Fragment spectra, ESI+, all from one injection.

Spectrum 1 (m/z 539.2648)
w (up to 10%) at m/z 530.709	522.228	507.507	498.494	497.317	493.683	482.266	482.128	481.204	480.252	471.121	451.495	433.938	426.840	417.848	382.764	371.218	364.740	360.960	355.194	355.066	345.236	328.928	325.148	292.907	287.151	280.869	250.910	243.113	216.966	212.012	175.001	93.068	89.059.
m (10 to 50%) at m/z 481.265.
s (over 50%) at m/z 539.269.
Unassigned. RT = 122 s

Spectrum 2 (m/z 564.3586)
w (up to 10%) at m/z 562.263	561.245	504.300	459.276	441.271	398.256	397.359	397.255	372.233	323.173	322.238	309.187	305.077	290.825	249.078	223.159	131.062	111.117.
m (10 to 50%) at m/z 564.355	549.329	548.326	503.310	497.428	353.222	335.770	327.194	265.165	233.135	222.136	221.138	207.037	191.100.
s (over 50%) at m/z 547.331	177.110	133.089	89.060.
Composition C24H54NO13+; not identified further. Likely class: Organooxygen compounds. (p = 0.99). RT = 124 s.
Fragment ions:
- 89.060 C4H9O2+
- 111.117 C8H15+
- 221.138 C10H21O5+
- 265.165 C12H25O6+
- 504.300 C21H46NO12+ (loss of C3H8O)
- 547.331 C24H51O13+ (loss of NH3)
- 548.326 C23H50NO13+ (loss of CH4)
- 564.355 C24H54NO13+ precursor

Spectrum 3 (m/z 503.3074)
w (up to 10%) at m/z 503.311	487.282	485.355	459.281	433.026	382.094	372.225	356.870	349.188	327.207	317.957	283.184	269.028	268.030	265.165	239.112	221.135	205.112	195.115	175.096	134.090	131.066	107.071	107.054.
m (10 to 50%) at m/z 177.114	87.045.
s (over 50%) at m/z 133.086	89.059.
[M+H]+ of C22H46O12: undecaethylene glycol, OCCOCCOCCOCCOCCOCCOCCOCCOCCOCCOCCO. Likely class: Organooxygen compounds. (p = 0.93). RT = 129 s.
Possible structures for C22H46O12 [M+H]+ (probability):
- undecaethylene glycol, OCCOCCOCCOCCOCCOCCOCCOCCOCCOCCOCCO (93%)
- none of these (7%)
Fragment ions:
- 89.059 C4H9O2+ (*CCOCCO)
- 107.071 C4H11O3+ (*OCCOCCO)
- 133.086 C6H13O3+ (*CCOCCOCCO)
- 239.112 C9H19O7+
- 265.165 C12H25O6+ (*CCOCCOCCOCCOCCOCCO)
- 459.281 C20H43O11+ (loss of C2H4O)
- 503.311 C22H47O12+ precursor

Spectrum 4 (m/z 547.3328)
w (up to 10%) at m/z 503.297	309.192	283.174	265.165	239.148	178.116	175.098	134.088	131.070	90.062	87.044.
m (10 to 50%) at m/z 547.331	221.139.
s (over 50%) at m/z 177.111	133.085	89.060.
Composition C24H51O13+; not identified further. Likely class: Organooxygen compounds. (p = 0.99). RT = 130 s.
Fragment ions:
- 87.044 C4H7O2+
- 89.060 C4H9O2+
- 131.070 C6H11O3+
- 133.085 C6H13O3+
- 177.111 C8H17O4+
- 221.139 C10H21O5+
- 239.148 C10H23O6+
- 265.165 C12H25O6+
- 547.331 C24H51O13+ precursor

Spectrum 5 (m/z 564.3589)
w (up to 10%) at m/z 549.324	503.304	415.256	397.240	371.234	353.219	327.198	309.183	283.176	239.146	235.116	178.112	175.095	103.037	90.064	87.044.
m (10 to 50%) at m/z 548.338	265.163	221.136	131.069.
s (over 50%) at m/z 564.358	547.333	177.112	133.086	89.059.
Level 3: C24H50O13 | [M+NH4]+ | dodecaethylene glycol or isomer | OCCOCCOCCOCCOCCOCCOCCOCCOCCOCCOCCOCCO. Class: Organic oxygen compounds / Organooxygen compounds. RT = 130 s.
Fragment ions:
- 87.044 C4H7O2+
- 89.059 C4H9O2+
- 131.069 C6H11O3+
- 133.086 C6H13O3+
- 177.112 C8H17O4+
- 265.163 C12H25O6+
- 503.304 C22H47O12+ (loss of C2H7NO)
- 547.333 C24H51O13+ (loss of NH3)
- 564.358 C24H54NO13+ precursor

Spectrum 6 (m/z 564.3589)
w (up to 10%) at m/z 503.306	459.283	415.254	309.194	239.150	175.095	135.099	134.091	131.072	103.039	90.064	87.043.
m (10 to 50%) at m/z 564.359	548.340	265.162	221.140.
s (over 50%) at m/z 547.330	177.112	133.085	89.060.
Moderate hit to dodecaethylene glycol, C(COCCO)OCCOCCOCCOCCOCCOCCOCCOCCOCCOCCO; C24H50O13 as [M+NH4]+. The formula is firmer than the structure. (Organic oxygen compounds / Organooxygen compounds). RT = 131 s.
Fragment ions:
- 87.043 C4H7O2+
- 89.060 C4H9O2+
- 133.085 C6H13O3+
- 177.112 C8H17O4+
- 221.140 C13H19NO2+•
- 503.306 C22H47O12+ (loss of C2H7NO)
- 547.330 C24H51O13+ (loss of NH3)
- 564.359 C24H54NO13+ precursor

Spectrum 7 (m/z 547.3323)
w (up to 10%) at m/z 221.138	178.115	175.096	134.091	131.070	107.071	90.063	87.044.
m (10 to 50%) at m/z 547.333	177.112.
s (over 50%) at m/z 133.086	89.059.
Composition C24H51O13+; not identified further. Likely class: Organooxygen compounds. (p = 0.99). RT = 134 s.
Fragment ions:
- 87.044 C4H7O2+
- 89.059 C4H9O2+
- 107.071 C4H11O3+
- 131.070 C6H11O3+
- 133.086 C6H13O3+
- 177.112 C8H17O4+
- 221.138 C10H21O5+
- 547.333 C24H51O13+ precursor

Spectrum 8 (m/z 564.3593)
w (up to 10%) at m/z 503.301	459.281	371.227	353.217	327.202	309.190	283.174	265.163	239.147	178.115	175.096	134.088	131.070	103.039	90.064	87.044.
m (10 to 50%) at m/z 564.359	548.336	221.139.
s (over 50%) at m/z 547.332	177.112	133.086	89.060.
C24H50O13, [M+NH4]+: dodecaethylene glycol or an isomer (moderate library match). OCCOCCOCCOCCOCCOCCOCCOCCOCCOCCOCCOCCO. Class: Organic oxygen compounds / Organooxygen compounds. RT = 134 s.
Fragment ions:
- 87.044 C4H7O2+
- 89.060 C4H9O2+
- 131.070 C6H11O3+
- 133.086 C6H13O3+
- 175.096 C8H15O4+
- 177.112 C8H17O4+
- 221.139 C10H21O5+
- 265.163 C12H25O6+
- 309.190 C14H29O7+
- 547.332 C24H51O13+ (loss of NH3)
- 564.359 C24H54NO13+ precursor

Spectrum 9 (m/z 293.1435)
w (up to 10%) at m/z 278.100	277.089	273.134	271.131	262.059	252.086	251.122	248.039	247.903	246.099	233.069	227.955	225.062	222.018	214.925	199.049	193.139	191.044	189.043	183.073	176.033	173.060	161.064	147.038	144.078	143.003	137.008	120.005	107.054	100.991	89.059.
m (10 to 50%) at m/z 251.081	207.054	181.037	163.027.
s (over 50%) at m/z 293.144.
No confident match or formula. RT = 134 s

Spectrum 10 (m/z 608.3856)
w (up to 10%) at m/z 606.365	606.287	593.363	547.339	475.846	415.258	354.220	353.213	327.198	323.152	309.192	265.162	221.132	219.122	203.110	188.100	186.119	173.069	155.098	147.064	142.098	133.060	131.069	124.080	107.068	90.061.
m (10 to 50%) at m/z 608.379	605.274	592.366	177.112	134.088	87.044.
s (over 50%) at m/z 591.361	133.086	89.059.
Tentative: HO-PEG13-OH (C26H54O14, [M+NH4]+), OCCOCCOCCOCCOCCOCCOCCOCCOCCOCCOCCOCCOCCO, or a close isomer. RT = 135 s.
Fragment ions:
- 87.044 C4H7O2+
- 89.059 C4H9O2+
- 133.086 C6H13O3+
- 177.112 C8H17O4+
- 219.122 C10H19O5+
- 309.192 C14H29O7+
- 608.379 C26H58NO14+ precursor

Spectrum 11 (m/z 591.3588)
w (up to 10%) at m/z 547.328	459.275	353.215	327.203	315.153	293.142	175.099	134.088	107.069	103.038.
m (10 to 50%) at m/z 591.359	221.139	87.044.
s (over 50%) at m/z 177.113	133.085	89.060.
Formula C26H54O14, ion [M+H]+. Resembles HO-PEG13-OH (C(COCCO)OCCOCCOCCOCCOCCOCCOCCOCCOCCOCCOCCO) but not peak for peak; possibly an isomer. Co-elutes with scan 10, which gives this ion as a fragment: possibly formed in the source. RT = 135 s.
Fragment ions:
- 87.044 C4H7O2+
- 89.060 C4H9O2+
- 133.085 C6H13O3+
- 177.113 C8H17O4+
- 221.139 C10H21O5+
- 591.359 C26H55O14+ precursor

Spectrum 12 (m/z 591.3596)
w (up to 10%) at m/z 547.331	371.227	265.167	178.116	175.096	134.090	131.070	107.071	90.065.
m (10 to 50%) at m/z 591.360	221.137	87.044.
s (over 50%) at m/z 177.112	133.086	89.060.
Level 3: C26H54O14 | [M+H]+ | HO-PEG13-OH or isomer | OCCOCCOCCOCCOCCOCCOCCOCCOCCOCCOCCOCCOCCO Co-elutes with scan 10, which gives this ion as a fragment: possibly formed in the source. RT = 136 s.
Fragment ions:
- 87.044 C4H7O2+
- 89.060 C4H9O2+
- 131.070 C6H11O3+
- 133.086 C6H13O3+
- 175.096 C8H15O4+
- 177.112 C8H17O4+
- 221.137 C10H21O5+
- 591.360 C26H55O14+ precursor

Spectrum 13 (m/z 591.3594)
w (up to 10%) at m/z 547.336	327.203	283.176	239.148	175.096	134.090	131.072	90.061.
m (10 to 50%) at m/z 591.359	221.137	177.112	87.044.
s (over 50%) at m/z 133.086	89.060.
Level 3: C26H54O14 | [M+H]+ | HO-PEG13-OH or isomer | OCCOCCOCCOCCOCCOCCOCCOCCOCCOCCOCCOCCOCCO Co-elutes with scan 10, which gives this ion as a fragment: possibly formed in the source. RT = 137 s.
Fragment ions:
- 87.044 C4H7O2+
- 89.060 C4H9O2+
- 133.086 C6H13O3+
- 175.096 C8H15O4+
- 177.112 C8H17O4+
- 591.359 C26H55O14+ precursor

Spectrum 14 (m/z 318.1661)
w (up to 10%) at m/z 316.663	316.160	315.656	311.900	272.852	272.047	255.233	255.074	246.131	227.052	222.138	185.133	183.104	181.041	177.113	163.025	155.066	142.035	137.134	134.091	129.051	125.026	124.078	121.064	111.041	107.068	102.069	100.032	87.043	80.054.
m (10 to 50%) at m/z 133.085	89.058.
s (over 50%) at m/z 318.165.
Unassigned. RT = 138 s

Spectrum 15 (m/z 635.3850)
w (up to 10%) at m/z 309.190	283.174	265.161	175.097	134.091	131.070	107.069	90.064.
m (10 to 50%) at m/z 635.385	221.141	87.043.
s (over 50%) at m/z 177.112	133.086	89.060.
Composition C28H59O15+; not identified further. Likely class: Organooxygen compounds. (p = 1.00). RT = 142 s.
Fragment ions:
- 87.043 C4H7O2+
- 89.060 C4H9O2+
- 131.070 C6H11O3+
- 133.086 C6H13O3+
- 175.097 C8H15O4+
- 177.112 C8H17O4+
- 283.174 C12H27O7+
- 309.190 C14H29O7+
- 635.385 C28H59O15+ precursor

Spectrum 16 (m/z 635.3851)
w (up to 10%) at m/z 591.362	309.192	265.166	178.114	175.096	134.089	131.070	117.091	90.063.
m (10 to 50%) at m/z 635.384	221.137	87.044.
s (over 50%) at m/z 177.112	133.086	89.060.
Composition C28H59O15+; not identified further. Likely class: Organooxygen compounds. (p = 1.00). RT = 143 s.
Fragment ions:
- 87.044 C4H7O2+
- 89.060 C4H9O2+
- 131.070 C6H11O3+
- 133.086 C6H13O3+
- 175.096 C8H15O4+
- 177.112 C8H17O4+
- 221.137 C10H21O5+
- 265.166 C12H25O6+
- 635.384 C28H59O15+ precursor

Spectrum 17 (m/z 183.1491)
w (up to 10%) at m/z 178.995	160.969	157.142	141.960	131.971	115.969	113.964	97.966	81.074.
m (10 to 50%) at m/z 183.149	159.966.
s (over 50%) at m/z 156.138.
C10H19N2O+; most likely C10H18N2O as [M+H]+. No structure assigned. (p = 0.90). RT = 154 s.
Fragment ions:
- 156.138 C9H18NO+ (loss of HCN)
- 183.149 C10H19N2O+ precursor

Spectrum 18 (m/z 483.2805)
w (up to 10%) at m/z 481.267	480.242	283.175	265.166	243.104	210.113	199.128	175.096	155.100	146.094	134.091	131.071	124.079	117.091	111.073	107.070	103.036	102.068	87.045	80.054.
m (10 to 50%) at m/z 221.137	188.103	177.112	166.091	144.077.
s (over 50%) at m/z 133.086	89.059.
Unknown. RT = 155 s

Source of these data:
MS platform: maXis
Run details: run type: blank; method: RP C18 LC-MS/MS positive, maXis qTOF
Title: AMG 500 antibiotics 09222016
Tags: Fecal, American Gut, antibiotic
Accession: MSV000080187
